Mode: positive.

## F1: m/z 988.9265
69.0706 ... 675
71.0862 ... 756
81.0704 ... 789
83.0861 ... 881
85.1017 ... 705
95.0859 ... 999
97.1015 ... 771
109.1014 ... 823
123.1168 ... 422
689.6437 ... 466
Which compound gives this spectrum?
Level 3: TG 60:2 | C63H118O6 | [M+NH4]+. Eluted at 21.6 min. Energy setting: 30.
Peak formulas, by exact mass: 689.6437 C45H85O4+; 109.1014 C8H13+; 97.1015 C7H13+; 95.0859 C7H11+; 85.1017 C6H13+; 83.0861 C6H11+; 81.0704 C6H9+; 71.0862 C5H11+; 69.0706 C5H9+

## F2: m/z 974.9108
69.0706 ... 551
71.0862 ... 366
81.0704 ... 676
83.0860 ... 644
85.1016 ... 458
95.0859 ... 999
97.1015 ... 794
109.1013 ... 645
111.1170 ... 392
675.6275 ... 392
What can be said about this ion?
Level 3: TG 59:2 | C62H116O6 | [M+NH4]+. Eluted at 21.5 min. Energy setting: 30.
Peak formulas, by exact mass: 675.6275 C44H83O4+; 111.1170 C8H15+; 109.1013 C8H13+; 97.1015 C7H13+; 95.0859 C7H11+; 85.1016 C6H13+; 83.0860 C6H11+; 81.0704 C6H9+; 71.0862 C5H11+; 69.0706 C5H9+

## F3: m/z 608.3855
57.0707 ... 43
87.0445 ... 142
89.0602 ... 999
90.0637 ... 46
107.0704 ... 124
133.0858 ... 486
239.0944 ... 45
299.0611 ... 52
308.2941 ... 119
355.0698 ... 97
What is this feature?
[M+NH4]+ of C26H54O14: HO-PEG13-OH, OCCOCCOCCOCCOCCOCCOCCOCCOCCOCCOCCOCCOCCO. Class: Organooxygen compounds. Eluted at 23.2 min. Energy setting: 30.
Ranked candidates for C26H54O14 [M+NH4]+: HO-PEG13-OH, OCCOCCOCCOCCOCCOCCOCCOCCOCCOCCOCCOCCOCCO, p=0.92; something else, p=0.08
Peak formulas, by exact mass: 299.0611 C9H15O11+; 133.0858 C6H13O3+; 107.0704 C4H11O3+; 89.0602 C4H9O2+; 87.0445 C4H7O2+; 57.0707 C4H9+

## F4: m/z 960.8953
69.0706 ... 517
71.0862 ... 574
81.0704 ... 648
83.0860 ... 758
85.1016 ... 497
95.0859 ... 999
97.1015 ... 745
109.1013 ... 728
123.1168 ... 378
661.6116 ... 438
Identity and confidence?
triacylglycerol; TG 58:2; C61H114O6; [M+NH4]+. Only the total of carbons and double bonds is known. Eluted at 21.5 min. Energy setting: 30.
Peak formulas, by exact mass: 109.1013 C8H13+; 97.1015 C7H13+; 95.0859 C7H11+; 85.1016 C6H13+; 83.0860 C6H11+; 81.0704 C6H9+; 71.0862 C5H11+; 69.0706 C5H9+

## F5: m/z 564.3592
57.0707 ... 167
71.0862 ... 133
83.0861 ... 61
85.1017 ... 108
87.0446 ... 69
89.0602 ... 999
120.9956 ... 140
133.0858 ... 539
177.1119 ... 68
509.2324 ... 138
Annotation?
[M+NH4]+ of C24H50O13: dodecaethylene glycol, OCCOCCOCCOCCOCCOCCOCCOCCOCCOCCOCCOCCO. Class: Organooxygen compounds. Eluted at 23.3 min. Energy setting: 30.
Ranked candidates for C24H50O13 [M+NH4]+: dodecaethylene glycol, OCCOCCOCCOCCOCCOCCOCCOCCOCCOCCOCCOCCO, p=0.91; something else, p=0.09
Peak formulas, by exact mass: 177.1119 C8H17O4+; 133.0858 C6H13O3+; 89.0602 C4H9O2+; 87.0446 C4H7O2+; 85.1017 C6H13+; 83.0861 C6H11+; 71.0862 C5H11+; 57.0707 C4H9+

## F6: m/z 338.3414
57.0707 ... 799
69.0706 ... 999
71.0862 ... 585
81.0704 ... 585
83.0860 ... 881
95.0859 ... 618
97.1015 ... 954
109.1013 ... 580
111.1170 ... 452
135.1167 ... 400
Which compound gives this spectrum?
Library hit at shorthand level: FA 22:1 amide | C22H43NO | [M+H]+. Eluted at 21.7 min. Energy setting: 30.
Peak formulas, by exact mass: 135.1167 C10H15+; 111.1170 C8H15+; 109.1013 C8H13+; 97.1015 C7H13+; 95.0859 C7H11+; 83.0860 C6H11+; 81.0704 C6H9+; 71.0862 C5H11+; 69.0706 C5H9+; 57.0707 C4H9+

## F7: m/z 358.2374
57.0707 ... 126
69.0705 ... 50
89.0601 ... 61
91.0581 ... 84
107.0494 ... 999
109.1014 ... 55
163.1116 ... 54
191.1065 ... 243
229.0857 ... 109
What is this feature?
C22H32NO3+; most likely C22H28O3 as [M+NH4]+. No structure assigned. Eluted at 22.5 min. Energy setting: 30.
Ranked candidates for C22H28O3 [M+NH4]+: (4-tert-butylphenyl) 2-(4-tert-butylphenoxy)acetate, CC(C)(C)c1ccc(OCC(=O)Oc2ccc(C(C)(C)C)cc2)cc1, p=0.06; CC(C)(C)c1cc(Cc2ccc(OC=O)c(C(C)(C)C)c2)ccc1O (in silico), p=0.05; something else, p=0.89
Peak formulas, by exact mass: 229.0857 C14H13O3+; 191.1065 C12H15O2+; 163.1116 C11H15O+; 109.1014 C8H13+; 107.0494 C7H7O+; 69.0705 C5H9+; 57.0707 C4H9+

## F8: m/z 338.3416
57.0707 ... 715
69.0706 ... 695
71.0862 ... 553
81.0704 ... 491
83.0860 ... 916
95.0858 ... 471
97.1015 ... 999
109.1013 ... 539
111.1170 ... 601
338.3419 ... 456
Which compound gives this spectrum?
C22H43NO, seen as [M+H]+: FA 22:1 amide. Eluted at 25.0 min. Energy setting: 30.
Peak formulas, by exact mass: 338.3419 C22H44NO+ (precursor); 111.1170 C8H15+; 109.1013 C8H13+; 97.1015 C7H13+; 95.0858 C7H11+; 83.0860 C6H11+; 81.0704 C6H9+; 71.0862 C5H11+; 69.0706 C5H9+; 57.0707 C4H9+

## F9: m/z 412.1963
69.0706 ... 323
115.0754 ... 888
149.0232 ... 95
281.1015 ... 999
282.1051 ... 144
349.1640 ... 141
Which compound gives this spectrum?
C20H30NO8+; most likely C20H26O8 as [M+NH4]+. No structure assigned. Eluted at 23.8 min. Energy setting: 30.
Peak formulas, by exact mass: 349.1640 C19H25O6+; 281.1015 C14H17O6+; 149.0232 C8H5O3+; 115.0754 C6H11O2+; 69.0706 C5H9+

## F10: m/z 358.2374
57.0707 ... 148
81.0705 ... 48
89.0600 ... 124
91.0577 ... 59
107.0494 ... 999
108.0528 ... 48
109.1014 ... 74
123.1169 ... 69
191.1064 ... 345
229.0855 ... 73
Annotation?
C22H32NO3+; most likely C22H28O3 as [M+NH4]+. No structure assigned. Eluted at 22.2 min. Energy setting: 30.
Ranked candidates for C22H28O3 [M+NH4]+: (4-tert-butylphenyl) 2-(4-tert-butylphenoxy)acetate, CC(C)(C)c1ccc(OCC(=O)Oc2ccc(C(C)(C)C)cc2)cc1, p=0.06; CC(C)(C)c1cc(Cc2ccc(OC=O)c(C(C)(C)C)c2)ccc1O (in silico), p=0.05; something else, p=0.89
Peak formulas, by exact mass: 229.0855 C14H13O3+; 191.1064 C12H15O2+; 109.1014 C8H13+; 107.0494 C7H7O+; 81.0705 C6H9+; 57.0707 C4H9+

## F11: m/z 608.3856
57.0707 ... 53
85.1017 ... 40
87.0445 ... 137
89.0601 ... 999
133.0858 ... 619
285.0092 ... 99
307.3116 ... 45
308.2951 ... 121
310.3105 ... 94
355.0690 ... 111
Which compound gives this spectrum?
[M+NH4]+ of C26H54O14: HO-PEG13-OH, OCCOCCOCCOCCOCCOCCOCCOCCOCCOCCOCCOCCOCCO. Class: Organooxygen compounds. Eluted at 22.7 min. Energy setting: 30.
Ranked candidates for C26H54O14 [M+NH4]+: HO-PEG13-OH, OCCOCCOCCOCCOCCOCCOCCOCCOCCOCCOCCOCCOCCO, p=0.92; something else, p=0.08
Peak formulas, by exact mass: 310.3105 C20H40NO+; 308.2951 C20H38NO+; 133.0858 C6H13O3+; 89.0601 C4H9O2+; 87.0445 C4H7O2+; 85.1017 C6H13+; 57.0707 C4H9+

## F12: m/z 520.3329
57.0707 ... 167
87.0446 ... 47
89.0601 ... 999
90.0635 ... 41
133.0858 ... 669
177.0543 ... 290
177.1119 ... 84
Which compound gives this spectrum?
[M+NH4]+ of C22H46O12. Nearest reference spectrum undecaethylene glycol, OCCOCCOCCOCCOCCOCCOCCOCCOCCOCCOCCO; the fit is partial, so an isomer is as likely. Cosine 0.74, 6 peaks. Eluted at 23.5 min. Energy setting: 30.
Peak formulas, by exact mass: 177.1119 C8H17O4+; 133.0858 C6H13O3+; 89.0601 C4H9O2+; 87.0446 C4H7O2+

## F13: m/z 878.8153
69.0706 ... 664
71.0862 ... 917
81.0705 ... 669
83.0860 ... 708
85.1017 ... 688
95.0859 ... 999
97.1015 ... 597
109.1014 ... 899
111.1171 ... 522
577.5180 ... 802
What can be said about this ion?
C55H108NO6+; most likely C55H104O6 as [M+NH4]+. No structure assigned. Eluted at 22.0 min. Energy setting: 30.
Peak formulas, by exact mass: 577.5180 C37H69O4+; 111.1171 C8H15+; 109.1014 C8H13+; 97.1015 C7H13+; 95.0859 C7H11+; 85.1017 C6H13+; 83.0860 C6H11+; 81.0705 C6H9+; 71.0862 C5H11+; 69.0706 C5H9+

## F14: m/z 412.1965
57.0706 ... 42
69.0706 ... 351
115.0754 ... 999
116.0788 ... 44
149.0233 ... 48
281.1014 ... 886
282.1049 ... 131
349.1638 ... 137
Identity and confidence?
C20H30NO8+; most likely C20H26O8 as [M+NH4]+. No structure assigned. Eluted at 23.3 min. Energy setting: 30.
Peak formulas, by exact mass: 149.0233 C8H5O3+; 115.0754 C6H11O2+; 69.0706 C5H9+; 57.0706 C4H9+

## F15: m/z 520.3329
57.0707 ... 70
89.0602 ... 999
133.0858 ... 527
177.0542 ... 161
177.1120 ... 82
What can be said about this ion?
Tentative: undecaethylene glycol (C22H46O12, [M+NH4]+), OCCOCCOCCOCCOCCOCCOCCOCCOCCOCCOCCO, or a close isomer. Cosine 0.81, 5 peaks. Eluted at 24.0 min. Energy setting: 30.
Peak formulas, by exact mass: 177.1120 C8H17O4+; 133.0858 C6H13O3+; 89.0602 C4H9O2+

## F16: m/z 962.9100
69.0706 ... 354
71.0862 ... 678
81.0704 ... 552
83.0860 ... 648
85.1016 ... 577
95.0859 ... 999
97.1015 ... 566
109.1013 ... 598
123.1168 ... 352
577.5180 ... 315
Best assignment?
Lipid: TG 58:1 (C61H116O6, [M+NH4]+). Sum composition; the individual chains are not resolved. Eluted at 21.4 min. Energy setting: 30.
Peak formulas, by exact mass: 577.5180 C37H69O4+; 109.1013 C8H13+; 97.1015 C7H13+; 95.0859 C7H11+; 85.1016 C6H13+; 83.0860 C6H11+; 81.0704 C6H9+; 71.0862 C5H11+; 69.0706 C5H9+

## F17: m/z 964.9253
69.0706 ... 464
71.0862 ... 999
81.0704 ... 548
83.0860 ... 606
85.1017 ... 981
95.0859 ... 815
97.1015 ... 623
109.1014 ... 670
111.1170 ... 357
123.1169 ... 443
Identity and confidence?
triacylglycerol; TG 58:0; C61H118O6; [M+NH4]+. Eluted at 21.6 min. Energy setting: 30.
Peak formulas, by exact mass: 111.1170 C8H15+; 109.1014 C8H13+; 97.1015 C7H13+; 95.0859 C7H11+; 85.1017 C6H13+; 83.0860 C6H11+; 81.0704 C6H9+; 71.0862 C5H11+; 69.0706 C5H9+

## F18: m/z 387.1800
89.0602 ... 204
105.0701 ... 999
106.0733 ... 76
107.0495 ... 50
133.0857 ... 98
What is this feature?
Ion formula probably C22H27O6+. Eluted at 23.9 min. Energy setting: 30.
Peak formulas, by exact mass: 107.0495 C7H7O+; 105.0701 C8H9+

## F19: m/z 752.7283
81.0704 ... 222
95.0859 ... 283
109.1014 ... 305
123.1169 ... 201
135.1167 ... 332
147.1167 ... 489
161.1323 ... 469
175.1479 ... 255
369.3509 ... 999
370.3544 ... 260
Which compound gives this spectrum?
cholesteryl ester; CE 24:1; C51H90O2; [M+NH4]+. Double-bond position and branching are not determined. Eluted at 21.5 min. Energy setting: 30.
Peak formulas, by exact mass: 369.3509 C27H45+; 175.1479 C13H19+; 161.1323 C12H17+; 147.1167 C11H15+; 135.1167 C10H15+; 109.1014 C8H13+; 95.0859 C7H11+; 81.0704 C6H9+

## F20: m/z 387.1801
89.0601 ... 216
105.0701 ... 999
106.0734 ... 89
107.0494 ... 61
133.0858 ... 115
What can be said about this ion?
Ion formula probably C22H27O6+. Eluted at 24.3 min. Energy setting: 30.
Peak formulas, by exact mass: 107.0494 C7H7O+; 105.0701 C8H9+

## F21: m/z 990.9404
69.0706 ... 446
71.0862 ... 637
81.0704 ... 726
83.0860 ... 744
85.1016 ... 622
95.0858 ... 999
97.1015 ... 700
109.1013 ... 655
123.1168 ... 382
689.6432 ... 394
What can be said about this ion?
Level 3: TG 60:1 | C63H120O6 | [M+NH4]+. Eluted at 21.6 min. Energy setting: 30.
Peak formulas, by exact mass: 689.6432 C45H85O4+; 109.1013 C8H13+; 97.1015 C7H13+; 95.0858 C7H11+; 85.1016 C6H13+; 83.0860 C6H11+; 81.0704 C6H9+; 71.0862 C5H11+; 69.0706 C5H9+

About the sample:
Sample origin: Cricetulus griseus
Mass spectrometer: Thermo Q Exactive Orbitrap
Extract: acidified chloroform/methanol (1:2)
Material: Golgi membrane from CHO cells
Sample metadata: Golgi membrane sample; chromatography: Reversed phase; ACQUITY BEH C8 column (2.1 × 100 mm, 1.7 µm)
Study: Analysis of short chain phosphatidylcholine (PC) on the Golgi membrane
